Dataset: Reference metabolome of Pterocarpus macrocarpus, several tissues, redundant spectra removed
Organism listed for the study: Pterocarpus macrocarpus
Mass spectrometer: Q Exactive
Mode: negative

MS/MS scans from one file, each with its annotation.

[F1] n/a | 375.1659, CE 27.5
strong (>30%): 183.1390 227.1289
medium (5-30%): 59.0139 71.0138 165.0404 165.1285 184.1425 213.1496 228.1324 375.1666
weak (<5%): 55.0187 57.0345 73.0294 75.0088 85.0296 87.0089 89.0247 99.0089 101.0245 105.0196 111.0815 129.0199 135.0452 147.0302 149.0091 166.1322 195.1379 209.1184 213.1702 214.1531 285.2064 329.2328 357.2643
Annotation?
Ion C17H27O9-, likely [M-H]- of C17H28O9; structure open. Confidence 0.99.
Annotated peaks: 375.1666 = precursor; 227.1289 = C12H19O4-; 213.1496 = C12H21O3-; 183.1390 = C11H19O2-; 165.1285 = C11H17O-; 165.0404 = C5H9O6-; 147.0302 = C5H7O5-; 75.0088 = C2H3O3-; 71.0138 = C3H3O2-; 59.0139 = C2H3O2-

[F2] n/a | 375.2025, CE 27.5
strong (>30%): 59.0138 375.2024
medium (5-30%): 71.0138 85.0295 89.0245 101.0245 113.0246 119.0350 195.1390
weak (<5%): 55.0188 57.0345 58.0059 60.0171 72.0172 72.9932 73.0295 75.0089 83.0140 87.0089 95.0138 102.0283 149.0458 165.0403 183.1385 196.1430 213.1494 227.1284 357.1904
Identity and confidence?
Ion C18H31O8-, likely [M-H]- of C18H32O8; structure open. Confidence 0.99.
Annotated peaks: 375.2024 = precursor; 213.1494 = C12H21O3-; 195.1390 = C12H19O2-; 119.0350 = C4H7O4-; 113.0246 = C5H5O3-; 101.0245 = C4H5O3-; 95.0138 = C5H3O2-; 89.0245 = C3H5O3-; 85.0295 = C4H5O2-; 72.9932 = C2HO3-; 71.0138 = C3H3O2-; 59.0138 = C2H3O2-
Structure candidates for C18H32O8 [M-H]-, most likely first: 0.25 O=C(O)CCCCCCCC=CCCOC1OC(CO)C(O)C(O)C1O; 0.75 something else

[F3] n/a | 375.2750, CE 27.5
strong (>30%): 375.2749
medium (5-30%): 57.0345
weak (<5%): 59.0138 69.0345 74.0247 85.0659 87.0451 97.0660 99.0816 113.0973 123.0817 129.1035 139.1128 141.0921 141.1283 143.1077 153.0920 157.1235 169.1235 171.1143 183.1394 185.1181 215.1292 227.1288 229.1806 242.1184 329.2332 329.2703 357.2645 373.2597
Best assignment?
Ion formula C20H39O6-; adduct and structure open. Confidence 0.98.
Annotated peaks: 375.2749 = precursor; 329.2703 = C19H37O4- (CH2O2 lost); 229.1806 = C13H25O3-; 215.1292 = C11H19O4-; 185.1181 = C10H17O3-; 183.1394 = C11H19O2-; 169.1235 = C10H17O2-; 157.1235 = C9H17O2-; 153.0920 = C9H13O2-; 143.1077 = C8H15O2-; 141.1283 = C9H17O-; 141.0921 = C8H13O2-; 139.1128 = C9H15O-; 123.0817 = C8H11O-; 113.0973 = C7H13O-; 99.0816 = C6H11O-; 97.0660 = C6H9O-; 87.0451 = C4H7O2-; 85.0659 = C5H9O-; 69.0345 = C4H5O-; 59.0138 = C2H3O2-; 57.0345 = C3H5O-

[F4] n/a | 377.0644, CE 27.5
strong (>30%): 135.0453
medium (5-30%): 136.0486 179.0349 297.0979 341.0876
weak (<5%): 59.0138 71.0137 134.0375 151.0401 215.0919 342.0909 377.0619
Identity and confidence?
Ion C15H18ClO9-, likely [M+Cl]- of C15H18O9; structure open. Confidence 0.96.
Annotated peaks: 377.0619 = precursor; 297.0979 = C14H17O7- (CHClO2 lost); 179.0349 = C9H7O4-; 135.0453 = C8H7O2-

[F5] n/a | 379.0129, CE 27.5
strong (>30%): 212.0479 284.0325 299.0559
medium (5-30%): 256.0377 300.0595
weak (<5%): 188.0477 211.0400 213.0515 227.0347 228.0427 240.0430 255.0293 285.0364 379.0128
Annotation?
Ion C16H11O9S-, likely [M-H]- of C16H12O9S; structure open. Likely class: Flavonoids. Confidence 0.96.
Annotated peaks: 379.0128 = precursor; 299.0559 = C16H11O6- (SO3 lost); 284.0325 = C15H8O6-•; 212.0479 = C13H8O3-•
Structure candidates for C16H12O9S [M-H]-, most likely first: 0.12 COc1cc(O)c2c(=O)cc(-c3ccccc3O)oc2c1OS(=O)(=O)O (in silico); 0.03 COc1cc(O)c2c(=O)cc(-c3ccccc3OS(=O)(=O)O)oc2c1O (in silico); 0.85 something else

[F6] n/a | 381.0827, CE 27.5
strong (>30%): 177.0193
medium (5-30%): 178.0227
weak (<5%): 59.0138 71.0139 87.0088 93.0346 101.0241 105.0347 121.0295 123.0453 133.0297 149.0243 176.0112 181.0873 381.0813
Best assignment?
Ion C17H17O10-, likely [M-H]- of C17H18O10; structure open. Likely class: Coumarins and derivatives. Confidence 0.99.
Annotated peaks: 381.0813 = precursor; 177.0193 = C9H5O4-
Structure candidates for C17H18O10 [M-H]-, most likely first: 0.09 CC(=O)OCC1OC(Oc2cc3oc(=O)ccc3cc2O)C(O)C(O)C1O (in silico); 0.04 CC(=O)OCC1OC(Oc2c(O)ccc3ccc(=O)oc23)C(O)C(O)C1O; 0.87 something else

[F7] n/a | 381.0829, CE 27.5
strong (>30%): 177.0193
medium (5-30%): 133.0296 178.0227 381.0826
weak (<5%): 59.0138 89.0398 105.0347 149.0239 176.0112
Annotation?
Ion C17H17O10-, likely [M-H]- of C17H18O10; structure open. Likely class: Coumarins and derivatives. Confidence 0.99.
Annotated peaks: 381.0826 = precursor; 177.0193 = C9H5O4-; 133.0296 = C8H5O2-; 59.0138 = C2H3O2-
Structure candidates for C17H18O10 [M-H]-, most likely first: 0.09 CC(=O)OCC1OC(Oc2cc3oc(=O)ccc3cc2O)C(O)C(O)C1O (in silico); 0.04 CC(=O)OCC1OC(Oc2c(O)ccc3ccc(=O)oc23)C(O)C(O)C1O; 0.87 something else

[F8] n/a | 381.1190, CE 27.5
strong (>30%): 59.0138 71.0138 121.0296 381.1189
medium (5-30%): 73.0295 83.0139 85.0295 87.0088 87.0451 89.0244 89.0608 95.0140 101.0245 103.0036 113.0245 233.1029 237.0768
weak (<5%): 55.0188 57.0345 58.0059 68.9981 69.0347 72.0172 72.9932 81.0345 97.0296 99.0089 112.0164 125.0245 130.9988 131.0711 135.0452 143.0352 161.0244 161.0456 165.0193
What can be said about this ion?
Ion C18H21O9-, likely [M-H]- of C18H22O9; structure open. Confidence 0.99.
Annotated peaks: 381.1189 = precursor; 237.0768 = C12H13O5-; 233.1029 = C10H17O6-; 125.0245 = C6H5O3-; 121.0296 = C7H5O2-; 113.0245 = C5H5O3-; 103.0036 = C3H3O4-; 101.0245 = C4H5O3-; 95.0140 = C5H3O2-; 89.0608 = C4H9O2-; 89.0244 = C3H5O3-; 87.0451 = C4H7O2-; 87.0088 = C3H3O3-; 85.0295 = C4H5O2-; 83.0139 = C4H3O2-; 73.0295 = C3H5O2-; 71.0138 = C3H3O2-; 59.0138 = C2H3O2-

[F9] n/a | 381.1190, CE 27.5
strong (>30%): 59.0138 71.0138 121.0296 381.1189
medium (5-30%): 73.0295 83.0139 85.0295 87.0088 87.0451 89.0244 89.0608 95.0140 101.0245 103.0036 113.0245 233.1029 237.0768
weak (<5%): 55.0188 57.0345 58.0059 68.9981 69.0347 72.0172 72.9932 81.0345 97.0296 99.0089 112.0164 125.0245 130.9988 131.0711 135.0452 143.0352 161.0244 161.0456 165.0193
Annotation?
Ion C18H21O9-, likely [M-H]- of C18H22O9; structure open. Confidence 0.99.
Annotated peaks: 381.1189 = precursor; 237.0768 = C12H13O5-; 233.1029 = C10H17O6-; 125.0245 = C6H5O3-; 121.0296 = C7H5O2-; 113.0245 = C5H5O3-; 103.0036 = C3H3O4-; 101.0245 = C4H5O3-; 95.0140 = C5H3O2-; 89.0608 = C4H9O2-; 89.0244 = C3H5O3-; 87.0451 = C4H7O2-; 87.0088 = C3H3O3-; 85.0295 = C4H5O2-; 83.0139 = C4H3O2-; 73.0295 = C3H5O2-; 71.0138 = C3H3O2-; 59.0138 = C2H3O2-

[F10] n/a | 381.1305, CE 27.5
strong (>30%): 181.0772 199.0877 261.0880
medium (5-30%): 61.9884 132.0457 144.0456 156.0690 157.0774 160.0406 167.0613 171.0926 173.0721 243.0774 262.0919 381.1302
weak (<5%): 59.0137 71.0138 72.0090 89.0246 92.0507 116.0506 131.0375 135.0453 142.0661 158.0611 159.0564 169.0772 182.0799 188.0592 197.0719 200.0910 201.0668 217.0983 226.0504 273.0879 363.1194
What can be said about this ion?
Ion formula C17H21N2O8-; adduct and structure open. Confidence 0.93.
Annotated peaks: 381.1302 = precursor; 261.0880 = C13H13N2O4-; 243.0774 = C13H11N2O3-; 199.0877 = C12H11N2O-; 197.0719 = C12H9N2O-; 181.0772 = C12H9N2-; 173.0721 = C10H9N2O-; 171.0926 = C11H11N2-; 167.0613 = C11H7N2-; 160.0406 = C9H6NO2-; 157.0774 = C10H9N2-; 144.0456 = C9H6NO-; 132.0457 = C8H6NO-; 59.0137 = C2H3O2-

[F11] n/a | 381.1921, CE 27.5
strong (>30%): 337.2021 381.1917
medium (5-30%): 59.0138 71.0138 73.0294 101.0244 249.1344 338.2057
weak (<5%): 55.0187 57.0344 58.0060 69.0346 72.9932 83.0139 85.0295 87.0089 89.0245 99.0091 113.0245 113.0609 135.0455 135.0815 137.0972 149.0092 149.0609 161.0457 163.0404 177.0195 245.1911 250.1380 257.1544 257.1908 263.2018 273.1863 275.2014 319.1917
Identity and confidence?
Ion C20H29O7-, likely [M-H]- of C20H30O7; structure open. Confidence 0.97.
Annotated peaks: 381.1917 = precursor; 337.2021 = C19H29O5- (CO2 lost); 273.1863 = C18H25O2-; 249.1344 = C11H21O6-; 245.1911 = C17H25O-; 161.0457 = C6H9O5-; 137.0972 = C9H13O-; 113.0245 = C5H5O3-; 101.0244 = C4H5O3-; 89.0245 = C3H5O3-; 85.0295 = C4H5O2-; 83.0139 = C4H3O2-; 73.0294 = C3H5O2-; 71.0138 = C3H3O2-; 69.0346 = C4H5O-; 59.0138 = C2H3O2-

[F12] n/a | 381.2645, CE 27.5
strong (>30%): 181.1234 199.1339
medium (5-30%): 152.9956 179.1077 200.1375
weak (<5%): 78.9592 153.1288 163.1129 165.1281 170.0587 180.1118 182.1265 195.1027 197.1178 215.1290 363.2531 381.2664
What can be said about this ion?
Ion formula C22H37O5-; adduct and structure open. Confidence 1.00.
Annotated peaks: 381.2664 = precursor; 199.1339 = C11H19O3-; 181.1234 = C11H17O2-; 179.1077 = C11H15O2-; 165.1281 = C11H17O-

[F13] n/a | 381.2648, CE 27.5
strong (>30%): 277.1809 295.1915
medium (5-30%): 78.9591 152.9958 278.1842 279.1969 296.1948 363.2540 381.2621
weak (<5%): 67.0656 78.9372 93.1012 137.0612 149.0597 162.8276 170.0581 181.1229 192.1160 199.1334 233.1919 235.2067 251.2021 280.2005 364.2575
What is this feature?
Ion C22H37O5-, likely [M-H]- of C22H38O5; structure open. Likely class: Fatty Acyls. Confidence 0.99.
Annotated peaks: 381.2621 = precursor; 363.2540 = C22H35O4- (H2O lost); 295.1915 = C17H27O4- (C5H10O lost); 279.1969 = C17H27O3-; 277.1809 = C17H25O3-

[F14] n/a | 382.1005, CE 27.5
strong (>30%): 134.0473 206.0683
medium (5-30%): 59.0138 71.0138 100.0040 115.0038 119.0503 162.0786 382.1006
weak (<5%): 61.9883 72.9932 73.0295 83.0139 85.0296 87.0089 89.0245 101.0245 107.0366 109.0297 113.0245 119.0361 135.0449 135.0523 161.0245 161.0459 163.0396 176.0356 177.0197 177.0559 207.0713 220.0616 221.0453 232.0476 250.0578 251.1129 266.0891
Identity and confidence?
Level 3: C14H17N5O8 | [M-H]- | S-N6-succinyladenosine or isomer | O=C(O)CC(Nc1ncnc2c1ncn2C1OC(CO)C(O)C1O)C(=O)O. Class: Nucleosides, nucleotides, and analogues > Purine nucleosides.
Annotated peaks: 382.1006 = precursor; 250.0578 = C8H12NO8-; 206.0683 = C8H8N5O2-; 134.0473 = C5H4N5-; 115.0038 = C4H3O4-; 71.0138 = C3H3O2-

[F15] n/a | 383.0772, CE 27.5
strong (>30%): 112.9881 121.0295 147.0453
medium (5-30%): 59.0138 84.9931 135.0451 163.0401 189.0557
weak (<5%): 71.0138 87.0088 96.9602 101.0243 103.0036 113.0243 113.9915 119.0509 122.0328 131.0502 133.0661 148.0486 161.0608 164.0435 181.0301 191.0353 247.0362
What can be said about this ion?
Ion C20H15O8-, likely [M-H]- of C20H16O8; structure open. Confidence 0.76.
Annotated peaks: 189.0557 = C11H9O3-; 163.0401 = C9H7O3-; 147.0453 = C9H7O2-; 135.0451 = C8H7O2-; 121.0295 = C7H5O2-; 112.9881 = C4HO4-; 84.9931 = C3HO3-; 59.0138 = C2H3O2-

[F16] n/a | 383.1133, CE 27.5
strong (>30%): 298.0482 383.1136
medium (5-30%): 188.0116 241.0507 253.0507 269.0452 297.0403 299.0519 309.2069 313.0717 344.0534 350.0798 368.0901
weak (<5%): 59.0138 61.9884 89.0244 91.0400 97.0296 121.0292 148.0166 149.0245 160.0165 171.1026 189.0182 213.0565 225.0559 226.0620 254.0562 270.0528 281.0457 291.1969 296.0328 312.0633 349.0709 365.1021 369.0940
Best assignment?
Ion C21H19O7-, likely [M-H]- of C21H20O7; structure open. Confidence 0.99.
Annotated peaks: 383.1136 = precursor; 368.0901 = C20H16O7-•; 313.0717 = C17H13O6- (C4H6O lost); 298.0482 = C16H10O6-•; 297.0403 = C16H9O6- (C5H10O lost); 253.0507 = C15H9O4-; 241.0507 = C14H9O4-; 225.0559 = C14H9O3-; 59.0138 = C2H3O2-

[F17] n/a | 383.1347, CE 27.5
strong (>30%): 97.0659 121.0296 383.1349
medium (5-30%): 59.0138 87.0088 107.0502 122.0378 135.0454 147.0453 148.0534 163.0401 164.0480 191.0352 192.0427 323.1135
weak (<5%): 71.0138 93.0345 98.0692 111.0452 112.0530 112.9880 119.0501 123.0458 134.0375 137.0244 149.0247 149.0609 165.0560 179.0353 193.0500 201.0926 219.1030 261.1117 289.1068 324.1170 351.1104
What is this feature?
Ion formula C18H23O9-; adduct and structure open. Confidence 0.98.
Annotated peaks: 383.1349 = precursor; 351.1104 = C17H19O8- (CH4O lost); 323.1135 = C16H19O7- (C2H4O2 lost); 219.1030 = C13H15O3-; 191.0352 = C10H7O4-; 164.0480 = C9H8O3-•; 163.0401 = C9H7O3-; 149.0247 = C8H5O3-; 148.0534 = C9H8O2-•; 147.0453 = C9H7O2-; 137.0244 = C7H5O3-; 135.0454 = C8H7O2-; 123.0458 = C7H7O2-; 122.0378 = C7H6O2-•; 121.0296 = C7H5O2-; 119.0501 = C8H7O-; 111.0452 = C6H7O2-; 107.0502 = C7H7O-; 97.0659 = C6H9O-; 93.0345 = C6H5O-; 87.0088 = C3H3O3-; 59.0138 = C2H3O2-

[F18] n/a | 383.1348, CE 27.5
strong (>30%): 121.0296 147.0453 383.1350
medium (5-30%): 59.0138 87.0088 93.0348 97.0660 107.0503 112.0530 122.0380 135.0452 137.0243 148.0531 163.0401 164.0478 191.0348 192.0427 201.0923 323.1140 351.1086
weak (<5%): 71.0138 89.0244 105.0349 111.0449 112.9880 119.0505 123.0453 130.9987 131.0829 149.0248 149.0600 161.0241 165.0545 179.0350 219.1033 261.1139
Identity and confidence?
Ion formula C18H23O9-; adduct and structure open. Confidence 0.98.
Annotated peaks: 383.1350 = precursor; 351.1086 = C17H19O8- (CH4O lost); 323.1140 = C16H19O7- (C2H4O2 lost); 261.1139 = C15H17O4-; 201.0923 = C13H13O2-; 192.0427 = C10H8O4-•; 191.0348 = C10H7O4-; 164.0478 = C9H8O3-•; 163.0401 = C9H7O3-; 149.0248 = C8H5O3-; 148.0531 = C9H8O2-•; 147.0453 = C9H7O2-; 137.0243 = C7H5O3-; 135.0452 = C8H7O2-; 130.9987 = C4H3O5-; 123.0453 = C7H7O2-; 122.0380 = C7H6O2-•; 121.0296 = C7H5O2-; 119.0505 = C8H7O-; 107.0503 = C7H7O-; 105.0349 = C7H5O-; 97.0660 = C6H9O-; 93.0348 = C6H5O-; 87.0088 = C3H3O3-; 71.0138 = C3H3O2-; 59.0138 = C2H3O2-
